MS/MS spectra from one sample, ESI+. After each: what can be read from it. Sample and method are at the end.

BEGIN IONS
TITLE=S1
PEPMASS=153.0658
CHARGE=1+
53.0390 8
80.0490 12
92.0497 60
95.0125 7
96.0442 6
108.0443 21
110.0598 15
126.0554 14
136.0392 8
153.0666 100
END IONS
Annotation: Level 3: C7H8N2O2 | [M+H]+ | c1(=O)ccn(C)cc1C(=N)O or isomer. Belongs to Organoheterocyclic compounds / Pyridines and derivatives. tR 7.0 min.
Fragment ions: 153.0666: C7H9N2O2+ precursor; 136.0392: C7H6NO2+; 108.0443: C6H6NO+; 95.0125: C5H3O2+; 92.0497: C6H6N+; 80.0490: C5H6N+; 53.0390: C4H5+

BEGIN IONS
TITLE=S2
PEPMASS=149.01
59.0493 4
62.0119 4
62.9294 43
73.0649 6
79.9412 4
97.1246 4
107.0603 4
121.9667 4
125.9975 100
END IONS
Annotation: No confident match or formula. tR 7.0 min.

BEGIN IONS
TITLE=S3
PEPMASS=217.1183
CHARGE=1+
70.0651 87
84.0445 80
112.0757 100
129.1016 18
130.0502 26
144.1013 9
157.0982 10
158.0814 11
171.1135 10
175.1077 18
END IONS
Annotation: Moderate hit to 2,5-Bis(acetylamino)pentanoic acid, C(CCCNC(C)=O)(NC(C)=O)C(=O)O; C9H16N2O4 as [M+H]+. The formula is firmer than the structure. (Organic acids and derivatives / Carboxylic acids and derivatives). tR 7.1 min.
Fragment ions: 175.1077: C7H15N2O3+; 171.1135: C8H15N2O2+; 158.0814: C7H12NO3+; 157.0982: C7H13N2O2+; 144.1013: C7H14NO2+; 129.1016: C6H13N2O+; 112.0757: C6H10NO+; 70.0651: C4H8N+

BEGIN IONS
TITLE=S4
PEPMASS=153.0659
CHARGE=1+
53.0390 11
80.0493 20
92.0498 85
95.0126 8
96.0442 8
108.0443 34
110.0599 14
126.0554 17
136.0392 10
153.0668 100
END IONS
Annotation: C7H8N2O2, [M+H]+: N=C(O)c1cn(C)ccc1=O or an isomer (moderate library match). Compound class: Pyridines and derivatives. tR 7.2 min.
Fragment ions: 153.0668: C7H9N2O2+ precursor; 136.0392: C7H6NO2+; 108.0443: C6H6NO+; 95.0126: C5H3O2+; 92.0498: C6H6N+; 80.0493: C5H6N+; 53.0390: C4H5+

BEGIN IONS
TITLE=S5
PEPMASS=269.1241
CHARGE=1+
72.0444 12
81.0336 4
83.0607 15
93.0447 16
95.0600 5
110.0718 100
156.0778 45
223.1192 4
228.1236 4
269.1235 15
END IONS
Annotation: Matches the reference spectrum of N-Acetyl-L-carnosine. Formula C11H16N4O4, ion [M+H]+, structure C(CNC(C)=O)C(=O)NC(Cc1cnc[nH]1)C(=O)O. Compound class: Peptidomimetics. tR 7.6 min.
Fragment ions: 269.1235: C11H17N4O4+ precursor; 223.1192: C10H15N4O2+; 110.0718: C5H8N3+ histidine immonium; 95.0600: C5H7N2+; 93.0447: C5H5N2+; 83.0607: C4H7N2+; 72.0444: C3H6NO+

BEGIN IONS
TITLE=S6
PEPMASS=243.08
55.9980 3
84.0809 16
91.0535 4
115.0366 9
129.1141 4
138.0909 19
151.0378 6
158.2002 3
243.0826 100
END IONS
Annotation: Unknown. tR 7.6 min.

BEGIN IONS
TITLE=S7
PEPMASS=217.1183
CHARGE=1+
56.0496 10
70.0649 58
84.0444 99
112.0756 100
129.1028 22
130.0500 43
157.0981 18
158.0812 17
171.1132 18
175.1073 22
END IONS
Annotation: Level 3: C9H16N2O4 | [M+H]+ | 2,5-Bis(acetylamino)pentanoic acid or isomer | CC(=O)NCCCC(NC(C)=O)C(=O)O. Compound class: Organic acids and derivatives > Carboxylic acids and derivatives. tR 7.6 min.
Fragment ions: 175.1073: C7H15N2O3+; 171.1132: C8H15N2O2+; 158.0812: C7H12NO3+; 157.0981: C7H13N2O2+; 130.0500: C5H8NO3+; 129.1028: C6H13N2O+; 112.0756: C6H10NO+; 70.0649: C4H8N+; 56.0496: C3H6N+

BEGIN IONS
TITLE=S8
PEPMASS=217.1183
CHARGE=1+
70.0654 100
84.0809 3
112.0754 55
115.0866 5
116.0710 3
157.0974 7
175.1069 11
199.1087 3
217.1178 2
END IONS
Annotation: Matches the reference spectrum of 2,5-Bis(acetylamino)pentanoic acid. Formula C9H16N2O4, ion [M+H]+, structure CC(=O)NCCCC(NC(C)=O)C(=O)O. (Organic acids and derivatives > Carboxylic acids and derivatives). tR 7.9 min.
Fragment ions: 217.1178: C9H17N2O4+ precursor; 199.1087: C9H15N2O3+; 175.1069: C7H15N2O3+; 157.0974: C7H13N2O2+; 116.0710: C5H10NO2+; 115.0866: C5H11N2O+; 112.0754: C6H10NO+; 84.0809: C5H10N+; 70.0654: C4H8N+

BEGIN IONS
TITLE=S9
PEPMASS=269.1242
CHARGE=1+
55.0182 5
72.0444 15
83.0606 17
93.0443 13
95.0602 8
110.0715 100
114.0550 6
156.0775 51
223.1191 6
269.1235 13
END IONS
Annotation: C11H16N4O4, seen as [M+H]+. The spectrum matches N-Acetyl-L-carnosine, CC(=O)NCCC(=O)NC(Cc1cnc[nH]1)C(=O)O (MSI level 2). Compound class: Organic acids and derivatives / Peptidomimetics. tR 7.9 min.
Fragment ions: 269.1235: C11H17N4O4+ precursor; 223.1191: C10H15N4O2+; 156.0775: C6H10N3O2+; 114.0550: C5H8NO2+; 110.0715: C5H8N3+ histidine immonium; 95.0602: C5H7N2+; 93.0443: C5H5N2+; 83.0606: C4H7N2+; 72.0444: C3H6NO+; 55.0182: C3H3O+

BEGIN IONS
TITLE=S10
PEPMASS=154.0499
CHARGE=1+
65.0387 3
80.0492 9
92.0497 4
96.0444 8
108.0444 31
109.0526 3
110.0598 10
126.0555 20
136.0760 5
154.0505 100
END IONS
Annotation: Neutral formula C7H7NO3 ([M+H]+); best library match 1-Methyl-6-oxo-1,6-dihydropyridine-3-carboxylic acid, SMILES Cn1cc(C(=O)O)ccc1=O. Class: Pyridines and derivatives. tR 8.1 min.
Fragment ions: 154.0505: C7H8NO3+ precursor; 126.0555: C6H8NO2+; 110.0598: C6H8NO+; 108.0444: C6H6NO+; 96.0444: C5H6NO+; 80.0492: C5H6N+; 65.0387: C5H5+

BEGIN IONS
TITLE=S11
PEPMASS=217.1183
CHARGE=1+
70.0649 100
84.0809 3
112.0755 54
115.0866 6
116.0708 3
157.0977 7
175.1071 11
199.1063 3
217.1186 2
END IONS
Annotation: [M+H]+, C9H16N2O4, CC(=O)NCCCC(NC(C)=O)C(=O)O, 2,5-Bis(acetylamino)pentanoic acid [level 2]. (Organic acids and derivatives / Carboxylic acids and derivatives). tR 8.1 min.
Fragment ions: 217.1186: C9H17N2O4+ precursor; 175.1071: C7H15N2O3+; 157.0977: C7H13N2O2+; 116.0708: C5H10NO2+; 115.0866: C5H11N2O+; 112.0755: C6H10NO+; 84.0809: C5H10N+; 70.0649: C4H8N+

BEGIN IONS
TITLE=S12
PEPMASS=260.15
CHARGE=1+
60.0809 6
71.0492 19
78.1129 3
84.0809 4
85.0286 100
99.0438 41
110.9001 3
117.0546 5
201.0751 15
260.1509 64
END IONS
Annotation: Level 3: CAR 5:1;O | C12H21NO5 | [M+H]+. tR 8.3 min.
Fragment ions: 260.1509: C12H22NO5+ precursor; 201.0751: C9H13O5+; 117.0546: C5H9O3+; 99.0438: C5H7O2+; 85.0286: C4H5O2+; 84.0809: C5H10N+; 71.0492: C4H7O+; 60.0809: C3H10N+

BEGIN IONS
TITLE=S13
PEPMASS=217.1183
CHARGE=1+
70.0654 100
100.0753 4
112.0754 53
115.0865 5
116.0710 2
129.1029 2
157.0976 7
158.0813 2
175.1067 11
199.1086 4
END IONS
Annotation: Neutral formula C9H16N2O4 ([M+H]+); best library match 2,5-Bis(acetylamino)pentanoic acid, SMILES CC(=O)NCCCC(NC(C)=O)C(=O)O. Compound class: Organic acids and derivatives / Carboxylic acids and derivatives. tR 8.4 min.
Fragment ions: 199.1086: C9H15N2O3+; 158.0813: C7H12NO3+; 157.0976: C7H13N2O2+; 129.1029: C6H13N2O+; 116.0710: C5H10NO2+; 115.0865: C5H11N2O+; 112.0754: C6H10NO+; 70.0654: C4H8N+

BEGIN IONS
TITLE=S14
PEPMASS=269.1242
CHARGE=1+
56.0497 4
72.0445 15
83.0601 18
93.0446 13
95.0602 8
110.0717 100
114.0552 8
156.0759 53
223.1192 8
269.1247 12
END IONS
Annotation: N-Acetyl-L-carnosine, C11H16N4O4, [M+H]+, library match (level 2). SMILES CC(=O)NCCC(=O)NC(Cc1cnc[nH]1)C(=O)O. Belongs to Peptidomimetics. tR 8.5 min.
Fragment ions: 269.1247: C11H17N4O4+ precursor; 223.1192: C10H15N4O2+; 156.0759: C6H10N3O2+; 114.0552: C5H8NO2+; 110.0717: C5H8N3+ histidine immonium; 95.0602: C5H7N2+; 93.0446: C5H5N2+; 83.0601: C4H7N2+; 72.0445: C3H6NO+; 56.0497: C3H6N+

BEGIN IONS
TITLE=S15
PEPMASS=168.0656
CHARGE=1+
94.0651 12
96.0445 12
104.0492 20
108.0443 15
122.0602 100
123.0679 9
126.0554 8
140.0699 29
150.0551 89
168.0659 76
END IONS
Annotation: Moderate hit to Pyridoxal, Cc1ncc(CO)c(C=O)c1O; C8H9NO3 as [M+H]+. The formula is firmer than the structure. Class: Organoheterocyclic compounds / Pyridines and derivatives. tR 8.6 min.
Fragment ions: 168.0659: C8H10NO3+ precursor; 150.0551: C8H8NO2+; 122.0602: C7H8NO+; 94.0651: C6H8N+

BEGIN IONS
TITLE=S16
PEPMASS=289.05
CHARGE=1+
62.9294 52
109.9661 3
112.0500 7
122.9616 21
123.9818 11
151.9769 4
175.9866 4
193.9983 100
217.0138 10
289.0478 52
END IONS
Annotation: Unassigned. tR 9.0 min.

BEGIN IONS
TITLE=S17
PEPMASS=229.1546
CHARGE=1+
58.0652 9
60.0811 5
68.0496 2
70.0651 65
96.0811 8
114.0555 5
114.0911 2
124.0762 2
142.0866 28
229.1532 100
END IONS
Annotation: Unknown. tR 9.4 min.

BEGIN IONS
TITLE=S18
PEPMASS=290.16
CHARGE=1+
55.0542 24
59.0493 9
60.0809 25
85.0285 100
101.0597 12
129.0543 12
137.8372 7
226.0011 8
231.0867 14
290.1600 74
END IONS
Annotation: Fragments are those of a acylcarnitine. Mass fits CAR 6:1;O2, C13H23NO6, as [M+H]+. tR 9.5 min.
Fragment ions: 290.1600: C13H24NO6+ precursor; 231.0867: C10H15O6+; 129.0543: C6H9O3+; 101.0597: C5H9O2+; 85.0285: C4H5O2+; 60.0809: C3H10N+; 59.0493: C3H7O+; 55.0542: C4H7+

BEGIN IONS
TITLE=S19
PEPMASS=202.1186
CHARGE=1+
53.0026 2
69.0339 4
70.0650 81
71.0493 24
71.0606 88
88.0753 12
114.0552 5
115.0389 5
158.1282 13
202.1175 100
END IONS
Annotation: C8H15N3O3, seen as [M+H]+. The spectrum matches 2-Oxo-5-(3,3-dimethylguanidine-1-yl)pentanoic acid, C(=O)(O)C(=O)CCCNC(=N)N(C)C (MSI level 2). tR 9.8 min.
Fragment ions: 202.1175: C8H16N3O3+ precursor; 158.1282: C7H16N3O+; 115.0389: C5H7O3+; 114.0552: C5H8NO2+; 71.0606: C3H7N2+; 70.0650: C4H8N+; 69.0339: C4H5O+

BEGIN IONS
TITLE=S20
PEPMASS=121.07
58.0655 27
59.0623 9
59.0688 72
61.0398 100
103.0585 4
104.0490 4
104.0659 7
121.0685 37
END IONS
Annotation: No confident match or formula. tR 9.9 min.

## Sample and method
Species: Homo sapiens
Acquired on: Q Exactive
Study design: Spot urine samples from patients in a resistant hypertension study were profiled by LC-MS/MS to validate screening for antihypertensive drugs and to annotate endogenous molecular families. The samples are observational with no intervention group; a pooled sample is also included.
Sample: material: urine; smoking: Smoker; extract: chloroform/methanol/water (1:3:1); method: pHILIC, Q Exactive, positive mode MS/MS; clinical group: resistant hypertension patients
Title: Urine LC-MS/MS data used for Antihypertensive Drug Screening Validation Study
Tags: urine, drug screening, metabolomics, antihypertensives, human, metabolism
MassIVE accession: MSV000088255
